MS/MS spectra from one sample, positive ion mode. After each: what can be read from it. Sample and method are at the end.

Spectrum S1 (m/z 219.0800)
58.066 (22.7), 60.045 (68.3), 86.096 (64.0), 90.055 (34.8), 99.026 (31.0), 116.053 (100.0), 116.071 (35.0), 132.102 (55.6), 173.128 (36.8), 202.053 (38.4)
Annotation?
Likely formula C8H14N2O3S ([M+H]+, ion C8H15N2O3S+). Likely class: Carboxylic acids and derivatives. Elutes at 0.5 min.
Assigned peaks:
58.066: C3H8N+
60.045: C2H6NO+
86.096: C5H12N+
90.055: C3H8NO2+
99.026: C5H7S+
116.053: C5H10NS+
116.071: C5H10NO2+
132.102: C6H14NO2+ (loss of C2HNOS)
202.053: C8H12NO3S+ (loss of NH3)

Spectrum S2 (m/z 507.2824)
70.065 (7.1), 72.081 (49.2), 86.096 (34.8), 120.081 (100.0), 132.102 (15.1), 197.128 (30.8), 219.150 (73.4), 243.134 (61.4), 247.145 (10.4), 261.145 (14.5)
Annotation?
The ion is C25H39N4O7+. Elutes at 3.2 min.
Assigned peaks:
70.065: C4H8N+
72.081: C4H10N+
86.096: C5H12N+
120.081: C8H10N+
132.102: C6H14NO2+
197.128: C10H17N2O2+
219.150: C13H19N2O+
243.134: C11H19N2O4+
247.145: C14H19N2O2+
261.145: C11H21N2O5+

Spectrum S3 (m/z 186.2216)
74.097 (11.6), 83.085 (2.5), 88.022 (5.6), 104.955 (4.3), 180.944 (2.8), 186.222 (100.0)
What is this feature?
The ion is C12H28N+. Likely class: Organonitrogen compounds. Elutes at 3.9 min.
Assigned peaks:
74.097: C4H12N+
83.085: C6H11+
186.222: C12H28N+ (precursor)

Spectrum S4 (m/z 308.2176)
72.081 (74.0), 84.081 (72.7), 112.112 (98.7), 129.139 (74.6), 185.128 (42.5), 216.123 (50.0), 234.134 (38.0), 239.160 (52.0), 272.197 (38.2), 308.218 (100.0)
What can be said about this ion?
Likely formula C13H29N3O5 ([M+H]+, ion C13H30N3O5+). Elutes at 0.2 min.
Assigned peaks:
72.081: C4H10N+
84.081: C5H10N+
112.112: C7H14N+
129.139: C7H17N2+
216.123: C10H18NO4+ (loss of C3H12N2O)
234.134: C10H20NO5+ (loss of C3H10N2)
239.160: C9H23N2O5+ (loss of C4H7N)
272.197: C13H26N3O3+ (loss of 2 H2O)
308.218: C13H30N3O5+ (precursor)

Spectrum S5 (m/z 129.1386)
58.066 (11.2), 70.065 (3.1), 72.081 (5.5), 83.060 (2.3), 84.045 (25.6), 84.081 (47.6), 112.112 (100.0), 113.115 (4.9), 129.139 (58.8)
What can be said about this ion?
The ion is C7H17N2+. Elutes at 0.3 min.
Assigned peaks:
58.066: C3H8N+ (loss of C4H9N)
72.081: C4H10N+ (loss of C3H7N)
84.081: C5H10N+ (loss of C2H7N)
112.112: C7H14N+ (loss of NH3)
129.139: C7H17N2+ (precursor)

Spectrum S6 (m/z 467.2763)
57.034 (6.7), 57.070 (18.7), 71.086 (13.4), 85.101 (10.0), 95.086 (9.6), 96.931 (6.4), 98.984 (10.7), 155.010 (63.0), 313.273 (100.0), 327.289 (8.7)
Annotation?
The ion is C22H44O8P+. Elutes at 6.5 min.
Assigned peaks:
57.034: C3H5O+
57.070: C4H9+
71.086: C5H11+
85.101: C6H13+
95.086: C7H11+
98.984: H4O4P+
155.010: C3H8O5P+
313.273: C19H37O3+
327.289: C20H39O3+

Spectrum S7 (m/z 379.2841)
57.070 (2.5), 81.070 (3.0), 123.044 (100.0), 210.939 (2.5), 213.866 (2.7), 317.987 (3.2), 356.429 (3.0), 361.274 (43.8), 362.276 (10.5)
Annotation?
The ion is C23H39O4+. Elutes at 6.9 min.
Assigned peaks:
123.044: C7H7O2+
361.274: C23H37O3+ (loss of H2O)

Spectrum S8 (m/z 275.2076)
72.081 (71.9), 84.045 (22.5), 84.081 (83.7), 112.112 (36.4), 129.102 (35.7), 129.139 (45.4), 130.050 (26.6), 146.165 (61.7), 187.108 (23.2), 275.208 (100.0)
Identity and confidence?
Likely formula C12H26N4O3 ([M+H]+, ion C12H27N4O3+). Elutes at 0.3 min.
Assigned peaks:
72.081: C4H10N+
84.045: C4H6NO+
84.081: C5H10N+
112.112: C7H14N+
129.102: C6H13N2O+
129.139: C7H17N2+
130.050: C5H8NO3+
146.165: C7H20N3+
187.108: C8H15N2O3+ (loss of C4H12N2)
275.208: C12H27N4O3+ (precursor)
Ranked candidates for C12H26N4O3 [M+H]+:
NCCCNCCCCNC(=O)CCC(N)C(=O)O (20%)
NCCCCNCCCNC(=O)CCC(N)C(=O)O (in silico) (7%)
none of these (73%)

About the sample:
Species: Rattus
Instrument: Q Exactive
Study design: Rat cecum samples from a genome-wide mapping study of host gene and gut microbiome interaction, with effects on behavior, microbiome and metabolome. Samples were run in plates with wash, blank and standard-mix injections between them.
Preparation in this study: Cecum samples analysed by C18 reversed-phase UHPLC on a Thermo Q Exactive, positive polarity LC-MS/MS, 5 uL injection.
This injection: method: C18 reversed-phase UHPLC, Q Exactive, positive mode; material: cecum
Data set: SEED - Rat Cecum
Keywords: SEED, CMI, rat, cecum
MassIVE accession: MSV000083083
